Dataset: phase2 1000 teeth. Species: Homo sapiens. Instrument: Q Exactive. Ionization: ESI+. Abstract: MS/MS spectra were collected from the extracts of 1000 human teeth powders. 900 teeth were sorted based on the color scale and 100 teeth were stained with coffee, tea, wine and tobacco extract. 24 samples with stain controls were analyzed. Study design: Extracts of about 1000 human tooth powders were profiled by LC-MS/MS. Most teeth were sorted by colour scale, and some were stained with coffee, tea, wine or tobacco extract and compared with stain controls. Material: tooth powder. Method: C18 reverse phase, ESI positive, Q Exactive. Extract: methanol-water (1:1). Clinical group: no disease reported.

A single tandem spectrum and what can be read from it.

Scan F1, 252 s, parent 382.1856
87.0440:28[C4H7O2+] 91.0541:57[C7H7+] 105.0544:2 113.0595:4 143.0701:43[C7H11O3+] 161.0630:1 161.0806:6[C7H13O4+] 193.0857:1 211.0962:52[C11H15O4+] 229.1068:100[C11H17O5+] 261.1116:48[C15H17O4+] 277.1427:6[C16H21O4+] 279.1220:14[C15H19O5+] 347.1484:7[C19H23O6+ (H2O + NH3 lost)]
Annotation?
Likely formula C19H24O7 ([M+NH4]+, ion C19H28NO7+).
